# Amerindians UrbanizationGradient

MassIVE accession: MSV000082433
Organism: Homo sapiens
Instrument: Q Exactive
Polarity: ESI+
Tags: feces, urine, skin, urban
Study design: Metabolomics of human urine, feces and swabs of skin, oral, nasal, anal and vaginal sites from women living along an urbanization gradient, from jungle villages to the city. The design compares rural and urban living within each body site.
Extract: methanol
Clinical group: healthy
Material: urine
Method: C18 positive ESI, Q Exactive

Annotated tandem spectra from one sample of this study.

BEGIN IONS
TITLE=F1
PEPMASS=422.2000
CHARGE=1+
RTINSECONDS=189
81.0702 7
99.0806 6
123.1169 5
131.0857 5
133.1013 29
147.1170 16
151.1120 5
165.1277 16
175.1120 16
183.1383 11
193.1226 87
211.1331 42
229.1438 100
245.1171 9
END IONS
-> Likely formula C18H28O10 ([M+NH4]+, ion C18H32NO10+). Estimated probability 0.98.
Assigned peaks: m/z 245.1171 C15H17O3+ | m/z 229.1438 C12H21O4+ | m/z 211.1331 C12H19O3+ | m/z 193.1226 C12H17O2+ | m/z 183.1383 C11H19O2+ | m/z 175.1120 C12H15O+ | m/z 165.1277 C11H17O+ | m/z 151.1120 C10H15O+ | m/z 147.1170 C11H15+ | m/z 133.1013 C10H13+ | m/z 131.0857 C10H11+ | m/z 123.1169 C9H15+ | m/z 99.0806 C6H11O+ | m/z 81.0702 C6H9+

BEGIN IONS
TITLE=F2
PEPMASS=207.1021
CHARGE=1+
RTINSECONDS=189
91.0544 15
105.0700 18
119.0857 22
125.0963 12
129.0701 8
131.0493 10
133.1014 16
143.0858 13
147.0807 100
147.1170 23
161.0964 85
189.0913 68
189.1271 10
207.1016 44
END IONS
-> The ion is C12H15O3+. Possibly formed in the source. Estimated probability 1.00.
Assigned peaks: m/z 207.1016 C12H15O3+ (precursor) | m/z 189.0913 C12H13O2+ loss of H2O | m/z 161.0964 C11H13O+ loss of CH2O2 | m/z 147.0807 C10H11O+ loss of C2H4O2 | m/z 143.0858 C11H11+ loss of CH2O2 + H2O | m/z 133.1014 C10H13+ loss of C2H2O3 | m/z 131.0493 C9H7O+ loss of C3H8O2 | m/z 129.0701 C10H9+ loss of C2H6O3 | m/z 125.0963 C8H13O+ loss of C4H2O2 | m/z 119.0857 C9H11+ loss of C3H4O3 | m/z 105.0700 C8H9+ | m/z 91.0544 C7H7+

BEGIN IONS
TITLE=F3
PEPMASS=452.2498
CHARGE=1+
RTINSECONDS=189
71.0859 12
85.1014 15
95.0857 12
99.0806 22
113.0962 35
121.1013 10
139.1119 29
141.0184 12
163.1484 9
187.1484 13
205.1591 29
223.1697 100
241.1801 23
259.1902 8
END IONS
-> Likely formula C20H34O10 ([M+NH4]+, ion C20H38NO10+). Estimated probability 0.95.
Assigned peaks: m/z 259.1902 C14H27O4+ | m/z 241.1801 C14H25O3+ | m/z 223.1697 C14H23O2+ | m/z 205.1591 C14H21O+ | m/z 187.1484 C14H19+ | m/z 163.1484 C12H19+ | m/z 141.0184 C6H5O4+ | m/z 139.1119 C9H15O+ | m/z 121.1013 C9H13+ | m/z 113.0962 C7H13O+ | m/z 99.0806 C6H11O+ | m/z 95.0857 C7H11+ | m/z 85.1014 C6H13+ | m/z 71.0859 C5H11+

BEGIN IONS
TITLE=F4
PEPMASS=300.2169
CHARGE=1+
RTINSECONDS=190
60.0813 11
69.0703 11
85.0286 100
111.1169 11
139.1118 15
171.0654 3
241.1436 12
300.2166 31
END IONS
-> Level 3: CAR 9:1 | C16H29NO4 | [M+H]+.
Assigned peaks: m/z 300.2166 C16H30NO4+ (precursor) | m/z 241.1436 C13H21O4+ loss of C3H9N | m/z 139.1118 C9H15O+ | m/z 111.1169 C8H15+ | m/z 85.0286 C4H5O2+ | m/z 69.0703 C5H9+ | m/z 60.0813 C3H10N+

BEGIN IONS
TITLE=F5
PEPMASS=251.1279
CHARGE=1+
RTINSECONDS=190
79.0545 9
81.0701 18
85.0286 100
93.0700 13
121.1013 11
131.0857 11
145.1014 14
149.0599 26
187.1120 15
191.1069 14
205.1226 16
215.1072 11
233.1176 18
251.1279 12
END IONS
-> The ion is C14H19O4+. Estimated probability 1.00.
Assigned peaks: m/z 251.1279 C14H19O4+ (precursor) | m/z 233.1176 C14H17O3+ loss of H2O | m/z 215.1072 C14H15O2+ loss of 2 H2O | m/z 205.1226 C13H17O2+ loss of CH2O2 | m/z 191.1069 C12H15O2+ loss of C2H4O2 | m/z 187.1120 C13H15O+ loss of CH2O2 + H2O | m/z 149.0599 C9H9O2+ | m/z 145.1014 C11H13+ | m/z 131.0857 C10H11+ | m/z 121.1013 C9H13+ | m/z 93.0700 C7H9+ | m/z 85.0286 C4H5O2+ | m/z 81.0701 C6H9+ | m/z 79.0545 C6H7+

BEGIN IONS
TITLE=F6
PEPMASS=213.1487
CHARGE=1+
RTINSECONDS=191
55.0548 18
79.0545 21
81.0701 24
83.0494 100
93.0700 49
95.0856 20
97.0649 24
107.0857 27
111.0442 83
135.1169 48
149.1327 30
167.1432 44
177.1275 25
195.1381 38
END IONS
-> Likely formula C12H20O3 ([M+H]+, ion C12H21O3+). Estimated probability 0.74.
Chance of each structure for C12H20O3 [M+H]+: Dihydrojasmonic Acid, CCCCCC1C(=O)CCC1CC(=O)O 48% | something else 52%
Assigned peaks: m/z 195.1381 C12H19O2+ loss of H2O | m/z 177.1275 C12H17O+ loss of 2 H2O | m/z 167.1432 C11H19O+ loss of CH2O2 | m/z 149.1327 C11H17+ loss of CH2O2 + H2O | m/z 135.1169 C10H15+ loss of C2H6O3 | m/z 111.0442 C6H7O2+ | m/z 107.0857 C8H11+ | m/z 97.0649 C6H9O+ | m/z 95.0856 C7H11+ | m/z 93.0700 C7H9+ | m/z 83.0494 C5H7O+ | m/z 81.0701 C6H9+ | m/z 79.0545 C6H7+ | m/z 55.0548 C4H7+

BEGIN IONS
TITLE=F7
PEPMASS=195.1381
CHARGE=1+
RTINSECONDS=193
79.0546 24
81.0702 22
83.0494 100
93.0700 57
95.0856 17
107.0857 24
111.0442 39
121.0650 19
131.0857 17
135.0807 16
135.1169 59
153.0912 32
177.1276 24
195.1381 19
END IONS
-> The ion is C12H19O2+. Estimated probability 1.00.
Assigned peaks: m/z 195.1381 C12H19O2+ (precursor) | m/z 177.1276 C12H17O+ loss of H2O | m/z 153.0912 C9H13O2+ loss of C3H6 | m/z 135.1169 C10H15+ loss of C2H4O2 | m/z 135.0807 C9H11O+ loss of C3H8O | m/z 131.0857 C10H11+ loss of C2H8O2 | m/z 121.0650 C8H9O+ loss of C4H10O | m/z 111.0442 C6H7O2+ loss of C6H12 | m/z 107.0857 C8H11+ loss of C4H8O2 | m/z 95.0856 C7H11+ | m/z 93.0700 C7H9+ | m/z 83.0494 C5H7O+ | m/z 81.0702 C6H9+ | m/z 79.0546 C6H7+

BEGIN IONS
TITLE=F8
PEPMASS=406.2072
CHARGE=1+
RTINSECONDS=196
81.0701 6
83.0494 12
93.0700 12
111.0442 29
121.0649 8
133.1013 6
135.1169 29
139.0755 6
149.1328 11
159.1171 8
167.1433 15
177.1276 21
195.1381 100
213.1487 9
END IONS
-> Likely formula C18H28O9 ([M+NH4]+, ion C18H32NO9+). Estimated probability 0.98.
Assigned peaks: m/z 213.1487 C12H21O3+ | m/z 195.1381 C12H19O2+ | m/z 177.1276 C12H17O+ | m/z 167.1433 C11H19O+ | m/z 159.1171 C12H15+ | m/z 149.1328 C11H17+ | m/z 139.0755 C8H11O2+ | m/z 135.1169 C10H15+ | m/z 133.1013 C10H13+ | m/z 121.0649 C8H9O+ | m/z 111.0442 C6H7O2+ | m/z 93.0700 C7H9+ | m/z 83.0494 C5H7O+ | m/z 81.0701 C6H9+

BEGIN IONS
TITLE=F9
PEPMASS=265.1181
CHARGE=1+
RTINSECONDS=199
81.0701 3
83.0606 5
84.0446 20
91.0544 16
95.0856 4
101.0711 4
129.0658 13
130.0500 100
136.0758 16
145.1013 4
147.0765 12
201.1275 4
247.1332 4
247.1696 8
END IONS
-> Formula C13H16N2O4, ion [M+H]+. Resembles Phenylacetylglutamine (NC(=O)CCC(NC(=O)Cc1ccccc1)C(=O)O) but not peak for peak; possibly an isomer. Belongs to Carboxylic acids and derivatives.
Assigned peaks: m/z 147.0765 C5H11N2O3+ | m/z 136.0758 C8H10NO+ | m/z 130.0500 C5H8NO3+ | m/z 129.0658 C5H9N2O2+ | m/z 101.0711 C4H9N2O+ | m/z 91.0544 C7H7+ | m/z 84.0446 C4H6NO+ | m/z 83.0606 C4H7N2+

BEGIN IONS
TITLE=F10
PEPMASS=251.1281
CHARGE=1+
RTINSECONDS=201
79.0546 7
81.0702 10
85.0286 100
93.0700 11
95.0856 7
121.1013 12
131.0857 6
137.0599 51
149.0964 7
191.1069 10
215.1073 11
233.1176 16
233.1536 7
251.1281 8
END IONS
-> The ion is C14H19O4+. Estimated probability 1.00.
Assigned peaks: m/z 251.1281 C14H19O4+ (precursor) | m/z 233.1176 C14H17O3+ loss of H2O | m/z 215.1073 C14H15O2+ loss of 2 H2O | m/z 191.1069 C12H15O2+ loss of C2H4O2 | m/z 149.0964 C10H13O+ | m/z 137.0599 C8H9O2+ | m/z 131.0857 C10H11+ | m/z 121.1013 C9H13+ | m/z 95.0856 C7H11+ | m/z 93.0700 C7H9+ | m/z 85.0286 C4H5O2+ | m/z 81.0702 C6H9+ | m/z 79.0546 C6H7+

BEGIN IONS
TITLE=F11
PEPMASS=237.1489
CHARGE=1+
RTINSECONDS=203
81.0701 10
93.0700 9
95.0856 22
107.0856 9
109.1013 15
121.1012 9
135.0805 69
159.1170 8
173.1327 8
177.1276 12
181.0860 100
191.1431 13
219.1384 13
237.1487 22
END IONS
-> The ion is C14H21O3+. Estimated probability 0.99.
Assigned peaks: m/z 237.1487 C14H21O3+ (precursor) | m/z 219.1384 C14H19O2+ loss of H2O | m/z 191.1431 C13H19O+ loss of CH2O2 | m/z 181.0860 C10H13O3+ loss of C4H8 | m/z 177.1276 C12H17O+ loss of C2H4O2 | m/z 173.1327 C13H17+ loss of CH2O2 + H2O | m/z 159.1170 C12H15+ loss of C2H6O3 | m/z 135.0805 C9H11O+ | m/z 121.1012 C9H13+ | m/z 109.1013 C8H13+ | m/z 107.0856 C8H11+ | m/z 95.0856 C7H11+ | m/z 93.0700 C7H9+ | m/z 81.0701 C6H9+

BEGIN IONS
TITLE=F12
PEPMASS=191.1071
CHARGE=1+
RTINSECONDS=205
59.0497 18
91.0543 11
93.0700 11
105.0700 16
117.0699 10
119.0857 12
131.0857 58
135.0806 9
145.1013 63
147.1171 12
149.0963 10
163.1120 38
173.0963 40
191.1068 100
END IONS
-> The ion is C12H15O2+. Estimated probability 1.00.
Assigned peaks: m/z 191.1068 C12H15O2+ (precursor) | m/z 173.0963 C12H13O+ loss of H2O | m/z 163.1120 C11H15O+ loss of CO | m/z 149.0963 C10H13O+ loss of C2H2O | m/z 147.1171 C11H15+ loss of CO2 | m/z 145.1013 C11H13+ loss of CH2O2 | m/z 135.0806 C9H11O+ loss of C3H4O | m/z 131.0857 C10H11+ loss of C2H4O2 | m/z 119.0857 C9H11+ loss of C3H4O2 | m/z 117.0699 C9H9+ loss of C3H6O2 | m/z 105.0700 C8H9+ loss of C4H6O2 | m/z 93.0700 C7H9+ loss of C5H6O2 | m/z 91.0543 C7H7+ | m/z 59.0497 C3H7O+

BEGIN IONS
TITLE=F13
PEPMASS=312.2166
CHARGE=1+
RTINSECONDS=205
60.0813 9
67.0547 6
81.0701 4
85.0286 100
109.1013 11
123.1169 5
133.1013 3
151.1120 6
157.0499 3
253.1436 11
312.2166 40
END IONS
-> Fragments are those of a acylcarnitine. Mass fits CAR 10:2, C17H29NO4, as [M+H]+.
Assigned peaks: m/z 312.2166 C17H30NO4+ (precursor) | m/z 253.1436 C14H21O4+ loss of C3H9N | m/z 151.1120 C10H15O+ | m/z 123.1169 C9H15+ | m/z 109.1013 C8H13+ | m/z 85.0286 C4H5O2+ | m/z 67.0547 C5H7+ | m/z 60.0813 C3H10N+

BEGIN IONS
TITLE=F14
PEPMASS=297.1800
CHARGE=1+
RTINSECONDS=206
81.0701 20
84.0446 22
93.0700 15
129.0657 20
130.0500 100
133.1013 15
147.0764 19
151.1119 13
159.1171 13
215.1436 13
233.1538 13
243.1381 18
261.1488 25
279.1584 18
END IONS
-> The ion is C15H25N2O4+. Likely class: Carboxylic acids and derivatives. Estimated probability 1.00.
Assigned peaks: m/z 159.1171 C12H15+ | m/z 151.1119 C10H15O+ | m/z 147.0764 C5H11N2O3+ | m/z 133.1013 C10H13+ | m/z 130.0500 C5H8NO3+ | m/z 129.0657 C5H9N2O2+ | m/z 93.0700 C7H9+ | m/z 84.0446 C4H6NO+ | m/z 81.0701 C6H9+

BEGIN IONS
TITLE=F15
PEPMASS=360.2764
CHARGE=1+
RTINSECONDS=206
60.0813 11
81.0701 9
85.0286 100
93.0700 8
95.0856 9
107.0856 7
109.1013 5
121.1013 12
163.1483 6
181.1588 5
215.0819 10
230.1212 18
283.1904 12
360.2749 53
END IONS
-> Fragments are those of a acylcarnitine. Mass fits CAR 12:0;O, C19H37NO5, as [M+H]+. Only the carbons, unsaturation and extra oxygens of the chain are known.
Assigned peaks: m/z 360.2749 C19H38NO5+ (precursor) | m/z 283.1904 C16H27O4+ loss of C3H11NO | m/z 181.1588 C12H21O+ | m/z 163.1483 C12H19+ | m/z 121.1013 C9H13+ | m/z 109.1013 C8H13+ | m/z 107.0856 C8H11+ | m/z 95.0856 C7H11+ | m/z 93.0700 C7H9+ | m/z 85.0286 C4H5O2+ | m/z 81.0701 C6H9+ | m/z 60.0813 C3H10N+

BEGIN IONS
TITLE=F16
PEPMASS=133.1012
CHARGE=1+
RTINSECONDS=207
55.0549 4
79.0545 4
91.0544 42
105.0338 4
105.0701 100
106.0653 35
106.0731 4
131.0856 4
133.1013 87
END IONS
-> The ion is C10H13+. Estimated probability 1.00.
Assigned peaks: m/z 133.1013 C10H13+ (precursor) | m/z 105.0701 C8H9+ loss of C2H4 | m/z 91.0544 C7H7+ loss of C3H6 | m/z 79.0545 C6H7+ loss of C4H6

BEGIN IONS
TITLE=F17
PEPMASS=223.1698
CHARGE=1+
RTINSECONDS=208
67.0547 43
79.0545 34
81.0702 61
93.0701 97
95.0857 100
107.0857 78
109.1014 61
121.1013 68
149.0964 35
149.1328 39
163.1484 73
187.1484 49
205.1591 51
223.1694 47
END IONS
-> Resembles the [M+H]+ spectrum of FA 20:3 (m/z 307.2632); the precursor differs by -C6H12. Formula C14H22O2, [M+H]+. Reads as C6H12 fewer (shorter chain). The formula is firmer than the structure.
Assigned peaks: m/z 223.1694 C14H23O2+ (precursor) | m/z 205.1591 C14H21O+ loss of H2O | m/z 187.1484 C14H19+ loss of 2 H2O | m/z 163.1484 C12H19+ loss of C2H4O2 | m/z 149.1328 C11H17+ loss of C3H6O2 | m/z 149.0964 C10H13O+ loss of C4H10O | m/z 121.1013 C9H13+ | m/z 109.1014 C8H13+ | m/z 107.0857 C8H11+ | m/z 95.0857 C7H11+ | m/z 93.0701 C7H9+ | m/z 81.0702 C6H9+ | m/z 79.0545 C6H7+ | m/z 67.0547 C5H7+

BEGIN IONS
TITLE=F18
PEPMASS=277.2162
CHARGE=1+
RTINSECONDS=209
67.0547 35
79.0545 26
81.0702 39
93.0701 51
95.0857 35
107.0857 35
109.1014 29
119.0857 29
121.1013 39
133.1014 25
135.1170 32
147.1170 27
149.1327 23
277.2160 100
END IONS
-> The ion is C18H29O2+. Estimated probability 1.00.
Assigned peaks: m/z 277.2160 C18H29O2+ (precursor) | m/z 149.1327 C11H17+ | m/z 147.1170 C11H15+ | m/z 135.1170 C10H15+ | m/z 133.1014 C10H13+ | m/z 121.1013 C9H13+ | m/z 119.0857 C9H11+ | m/z 109.1014 C8H13+ | m/z 107.0857 C8H11+ | m/z 95.0857 C7H11+ | m/z 93.0701 C7H9+ | m/z 81.0702 C6H9+ | m/z 79.0545 C6H7+ | m/z 67.0547 C5H7+

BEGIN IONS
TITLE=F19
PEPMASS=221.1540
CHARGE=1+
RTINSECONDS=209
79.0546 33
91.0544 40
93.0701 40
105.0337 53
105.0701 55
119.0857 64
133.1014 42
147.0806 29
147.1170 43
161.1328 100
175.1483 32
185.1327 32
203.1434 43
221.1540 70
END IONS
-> The ion is C14H21O2+. Estimated probability 1.00.
Assigned peaks: m/z 221.1540 C14H21O2+ (precursor) | m/z 203.1434 C14H19O+ loss of H2O | m/z 185.1327 C14H17+ loss of 2 H2O | m/z 175.1483 C13H19+ loss of CH2O2 | m/z 161.1328 C12H17+ loss of C2H4O2 | m/z 147.1170 C11H15+ loss of C3H6O2 | m/z 147.0806 C10H11O+ loss of C4H10O | m/z 133.1014 C10H13+ loss of C4H8O2 | m/z 119.0857 C9H11+ | m/z 105.0701 C8H9+ | m/z 105.0337 C7H5O+ | m/z 93.0701 C7H9+ | m/z 91.0544 C7H7+ | m/z 79.0546 C6H7+

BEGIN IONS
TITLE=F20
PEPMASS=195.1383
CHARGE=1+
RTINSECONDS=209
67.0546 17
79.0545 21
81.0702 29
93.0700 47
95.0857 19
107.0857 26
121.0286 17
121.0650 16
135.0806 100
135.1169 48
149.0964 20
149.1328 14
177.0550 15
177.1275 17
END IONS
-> The ion is C12H19O2+. Estimated probability 1.00.
Assigned peaks: m/z 177.1275 C12H17O+ loss of H2O | m/z 149.1328 C11H17+ loss of CH2O2 | m/z 149.0964 C10H13O+ loss of C2H6O | m/z 135.1169 C10H15+ loss of C2H4O2 | m/z 135.0806 C9H11O+ loss of C3H8O | m/z 121.0650 C8H9O+ loss of C4H10O | m/z 107.0857 C8H11+ loss of C4H8O2 | m/z 95.0857 C7H11+ | m/z 93.0700 C7H9+ | m/z 81.0702 C6H9+ | m/z 79.0545 C6H7+ | m/z 67.0546 C5H7+

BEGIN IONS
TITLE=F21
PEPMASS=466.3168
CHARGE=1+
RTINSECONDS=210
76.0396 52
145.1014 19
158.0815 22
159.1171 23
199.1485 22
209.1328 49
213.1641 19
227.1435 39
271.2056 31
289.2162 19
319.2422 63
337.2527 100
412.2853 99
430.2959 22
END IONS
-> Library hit: glycocholic acid; C26H43NO6; [M+H]+; CC(CCC(=O)NCC(=O)O)C1CCC2C3C(O)CC4CC(O)CCC4(C)C3CC(O)C12C. (Steroids and steroid derivatives).
Assigned peaks: m/z 430.2959 C26H40NO4+ loss of 2 H2O | m/z 412.2853 C26H38NO3+ loss of 3 H2O | m/z 337.2527 C24H33O+ | m/z 319.2422 C24H31+ | m/z 227.1435 C16H19O+ | m/z 213.1641 C16H21+ | m/z 209.1328 C16H17+ | m/z 199.1485 C15H19+ | m/z 159.1171 C12H15+ | m/z 158.0815 C7H12NO3+ from *C(C)CCC(=O)NCC(=O)O | m/z 145.1014 C11H13+ | m/z 76.0396 C2H6NO2+

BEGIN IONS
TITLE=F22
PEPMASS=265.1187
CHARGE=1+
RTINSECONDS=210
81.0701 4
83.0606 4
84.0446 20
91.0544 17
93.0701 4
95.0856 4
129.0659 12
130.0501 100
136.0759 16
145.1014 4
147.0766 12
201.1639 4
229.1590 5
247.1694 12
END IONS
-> Level 3: C13H16N2O4 | [M+H]+ | Phenylacetylglutamine or isomer | C(C(=O)NC(CCC(N)=O)C(=O)O)c1ccccc1. Class: Organic acids and derivatives > Carboxylic acids and derivatives.
Assigned peaks: m/z 147.0766 C5H11N2O3+ | m/z 136.0759 C8H10NO+ | m/z 130.0501 C5H8NO3+ | m/z 129.0659 C5H9N2O2+ | m/z 91.0544 C7H7+ | m/z 84.0446 C4H6NO+ | m/z 83.0606 C4H7N2+

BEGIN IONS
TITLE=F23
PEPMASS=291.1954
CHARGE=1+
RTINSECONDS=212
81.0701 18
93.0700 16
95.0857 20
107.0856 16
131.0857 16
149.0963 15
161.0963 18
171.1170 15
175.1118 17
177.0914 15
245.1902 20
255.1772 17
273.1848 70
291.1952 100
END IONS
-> Level 3: related to the [M+H-H2O]+ ion of 12,15-dihydroxy-7-methyl-8-oxabicyclo[11.3.0]hexadeca-2,10-dien-9-one, CC1CCCC=CC2CC(O)CC2C(O)C=CC(=O)O1, with +C2H4 (+28.0313 Da). That gives C18H27O3+. The scaffold is a hypothesis.
Assigned peaks: m/z 291.1952 C18H27O3+ (precursor) | m/z 273.1848 C18H25O2+ loss of H2O | m/z 245.1902 C17H25O+ loss of CH2O2 | m/z 177.0914 C11H13O2+ | m/z 175.1118 C12H15O+ | m/z 171.1170 C13H15+ | m/z 161.0963 C11H13O+ | m/z 131.0857 C10H11+ | m/z 107.0856 C8H11+ | m/z 95.0857 C7H11+ | m/z 93.0700 C7H9+ | m/z 81.0701 C6H9+

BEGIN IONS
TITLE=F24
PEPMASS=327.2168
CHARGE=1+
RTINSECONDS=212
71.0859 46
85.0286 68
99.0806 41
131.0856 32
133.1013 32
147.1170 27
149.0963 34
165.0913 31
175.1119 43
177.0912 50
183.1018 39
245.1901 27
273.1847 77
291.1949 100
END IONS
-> The ion is C18H31O5+. Estimated probability 1.00.
Assigned peaks: m/z 291.1949 C18H27O3+ loss of 2 H2O | m/z 273.1847 C18H25O2+ loss of 3 H2O | m/z 245.1901 C17H25O+ loss of CH6O4 | m/z 183.1018 C10H15O3+ | m/z 177.0912 C11H13O2+ | m/z 175.1119 C12H15O+ | m/z 165.0913 C10H13O2+ | m/z 149.0963 C10H13O+ | m/z 147.1170 C11H15+ | m/z 133.1013 C10H13+ | m/z 131.0856 C10H11+ | m/z 99.0806 C6H11O+ | m/z 85.0286 C4H5O2+ | m/z 71.0859 C5H11+

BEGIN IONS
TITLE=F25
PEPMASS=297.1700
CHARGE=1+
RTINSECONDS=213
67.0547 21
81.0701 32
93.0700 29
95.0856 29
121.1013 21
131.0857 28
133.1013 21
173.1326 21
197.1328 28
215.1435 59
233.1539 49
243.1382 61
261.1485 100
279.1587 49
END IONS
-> The ion is C16H25O5+. Estimated probability 0.93.
Assigned peaks: m/z 279.1587 C16H23O4+ loss of H2O | m/z 261.1485 C16H21O3+ loss of 2 H2O | m/z 243.1382 C16H19O2+ loss of 3 H2O | m/z 233.1539 C15H21O2+ loss of CH2O2 + H2O | m/z 215.1435 C15H19O+ loss of CH6O4 | m/z 197.1328 C15H17+ | m/z 173.1326 C13H17+ | m/z 133.1013 C10H13+ | m/z 131.0857 C10H11+ | m/z 121.1013 C9H13+ | m/z 95.0856 C7H11+ | m/z 93.0700 C7H9+ | m/z 81.0701 C6H9+ | m/z 67.0547 C5H7+

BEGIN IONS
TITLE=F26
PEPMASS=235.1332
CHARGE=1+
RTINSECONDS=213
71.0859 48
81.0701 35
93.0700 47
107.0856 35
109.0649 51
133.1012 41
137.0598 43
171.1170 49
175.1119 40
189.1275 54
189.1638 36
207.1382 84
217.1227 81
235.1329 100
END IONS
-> The ion is C14H19O3+. Estimated probability 1.00.
Assigned peaks: m/z 235.1329 C14H19O3+ (precursor) | m/z 217.1227 C14H17O2+ loss of H2O | m/z 207.1382 C13H19O2+ loss of CO | m/z 189.1275 C13H17O+ loss of CH2O2 | m/z 175.1119 C12H15O+ loss of C2H4O2 | m/z 171.1170 C13H15+ loss of CH2O2 + H2O | m/z 137.0598 C8H9O2+ loss of C6H10O | m/z 133.1012 C10H13+ | m/z 109.0649 C7H9O+ | m/z 107.0856 C8H11+ | m/z 93.0700 C7H9+ | m/z 81.0701 C6H9+ | m/z 71.0859 C5H11+

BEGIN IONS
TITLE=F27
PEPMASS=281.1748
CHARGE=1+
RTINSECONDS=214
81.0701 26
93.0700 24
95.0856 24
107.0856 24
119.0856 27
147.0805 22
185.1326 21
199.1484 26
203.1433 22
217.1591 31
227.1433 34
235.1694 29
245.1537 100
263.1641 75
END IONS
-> The ion is C16H25O4+. Estimated probability 1.00.
Chance of each structure for C16H24O4 [M+H]+: CC1CCCC=CC2CC(O)CC2C(O)C=CC(=O)O1 18% | something else 82%
Assigned peaks: m/z 263.1641 C16H23O3+ loss of H2O | m/z 245.1537 C16H21O2+ loss of 2 H2O | m/z 235.1694 C15H23O2+ loss of CH2O2 | m/z 227.1433 C16H19O+ loss of 3 H2O | m/z 217.1591 C15H21O+ loss of CH2O2 + H2O | m/z 203.1433 C14H19O+ loss of C2H6O3 | m/z 199.1484 C15H19+ loss of CH6O4 | m/z 185.1326 C14H17+ loss of C2H8O4 | m/z 147.0805 C10H11O+ | m/z 119.0856 C9H11+ | m/z 107.0856 C8H11+ | m/z 95.0856 C7H11+ | m/z 93.0700 C7H9+ | m/z 81.0701 C6H9+

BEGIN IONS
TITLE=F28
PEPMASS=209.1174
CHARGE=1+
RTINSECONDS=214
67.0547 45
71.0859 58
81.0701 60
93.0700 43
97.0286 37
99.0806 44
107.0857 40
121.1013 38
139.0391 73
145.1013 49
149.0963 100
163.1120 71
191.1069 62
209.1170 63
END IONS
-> The ion is C12H17O3+. Estimated probability 1.00.
Assigned peaks: m/z 209.1170 C12H17O3+ (precursor) | m/z 191.1069 C12H15O2+ loss of H2O | m/z 163.1120 C11H15O+ loss of CH2O2 | m/z 149.0963 C10H13O+ loss of C2H4O2 | m/z 145.1013 C11H13+ loss of CH2O2 + H2O | m/z 139.0391 C7H7O3+ loss of C5H10 | m/z 121.1013 C9H13+ loss of C3H4O3 | m/z 107.0857 C8H11+ | m/z 99.0806 C6H11O+ | m/z 97.0286 C5H5O2+ | m/z 93.0700 C7H9+ | m/z 81.0701 C6H9+ | m/z 71.0859 C5H11+ | m/z 67.0547 C5H7+

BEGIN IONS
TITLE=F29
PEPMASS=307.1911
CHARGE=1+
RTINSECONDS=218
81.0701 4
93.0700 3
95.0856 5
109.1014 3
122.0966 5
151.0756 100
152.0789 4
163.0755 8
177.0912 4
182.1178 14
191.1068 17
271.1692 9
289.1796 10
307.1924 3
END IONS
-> The ion is C18H27O4+. Estimated probability 1.00.
Assigned peaks: m/z 307.1924 C18H27O4+ (precursor) | m/z 289.1796 C18H25O3+ loss of H2O | m/z 271.1692 C18H23O2+ loss of 2 H2O | m/z 191.1068 C12H15O2+ | m/z 177.0912 C11H13O2+ | m/z 163.0755 C10H11O2+ | m/z 151.0756 C9H11O2+ | m/z 95.0856 C7H11+

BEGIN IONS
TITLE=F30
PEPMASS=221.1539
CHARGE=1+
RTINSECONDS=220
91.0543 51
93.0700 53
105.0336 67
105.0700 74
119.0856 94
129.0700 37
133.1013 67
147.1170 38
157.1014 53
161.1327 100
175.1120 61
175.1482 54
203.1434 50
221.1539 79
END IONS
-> The ion is C14H21O2+. Estimated probability 1.00.
Assigned peaks: m/z 221.1539 C14H21O2+ (precursor) | m/z 203.1434 C14H19O+ loss of H2O | m/z 175.1482 C13H19+ loss of CH2O2 | m/z 175.1120 C12H15O+ loss of C2H6O | m/z 161.1327 C12H17+ loss of C2H4O2 | m/z 157.1014 C12H13+ loss of C2H8O2 | m/z 147.1170 C11H15+ loss of C3H6O2 | m/z 133.1013 C10H13+ loss of C4H8O2 | m/z 119.0856 C9H11+ | m/z 105.0700 C8H9+ | m/z 105.0336 C7H5O+ | m/z 93.0700 C7H9+ | m/z 91.0543 C7H7+

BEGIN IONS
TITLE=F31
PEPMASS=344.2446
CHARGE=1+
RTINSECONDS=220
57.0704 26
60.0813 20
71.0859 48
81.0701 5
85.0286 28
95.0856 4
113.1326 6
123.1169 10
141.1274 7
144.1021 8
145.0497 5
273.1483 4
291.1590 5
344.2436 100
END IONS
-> Level 3: CAR 11:1;O | C18H33NO5 | [M+H]+.
Assigned peaks: m/z 344.2436 C18H34NO5+ (precursor) | m/z 145.0497 C6H9O4+ | m/z 144.1021 C7H14NO2+ | m/z 141.1274 C9H17O+ | m/z 123.1169 C9H15+ | m/z 113.1326 C8H17+ | m/z 95.0856 C7H11+ | m/z 85.0286 C4H5O2+ | m/z 81.0701 C6H9+ | m/z 71.0859 C5H11+ | m/z 60.0813 C3H10N+ | m/z 57.0704 C4H9+

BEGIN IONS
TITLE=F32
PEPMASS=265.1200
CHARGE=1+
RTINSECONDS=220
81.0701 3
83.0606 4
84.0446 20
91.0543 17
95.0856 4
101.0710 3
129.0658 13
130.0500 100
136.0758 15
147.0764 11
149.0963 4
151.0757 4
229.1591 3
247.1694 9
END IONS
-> [M+H]+ of C13H16N2O4. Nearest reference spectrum Phenylacetylglutamine, c1ccc(CC(=O)NC(CCC(N)=O)C(=O)O)cc1; the fit is partial, so an isomer is as likely. Compound class: Organic acids and derivatives / Carboxylic acids and derivatives.
Assigned peaks: m/z 147.0764 C5H11N2O3+ | m/z 136.0758 C8H10NO+ | m/z 130.0500 C5H8NO3+ | m/z 129.0658 C5H9N2O2+ | m/z 101.0710 C4H9N2O+ | m/z 91.0543 C7H7+ | m/z 84.0446 C4H6NO+ | m/z 83.0606 C4H7N2+

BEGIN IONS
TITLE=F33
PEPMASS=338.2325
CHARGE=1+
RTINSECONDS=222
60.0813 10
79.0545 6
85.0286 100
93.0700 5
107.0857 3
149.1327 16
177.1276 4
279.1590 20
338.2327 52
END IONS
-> Level 3: CAR 12:3 | C19H31NO4 | [M+H]+. The chain is known only by its carbons and double bonds.
Assigned peaks: m/z 338.2327 C19H32NO4+ (precursor) | m/z 279.1590 C16H23O4+ loss of C3H9N | m/z 149.1327 C11H17+ | m/z 93.0700 C7H9+ | m/z 85.0286 C4H5O2+ | m/z 79.0545 C6H7+ | m/z 60.0813 C3H10N+
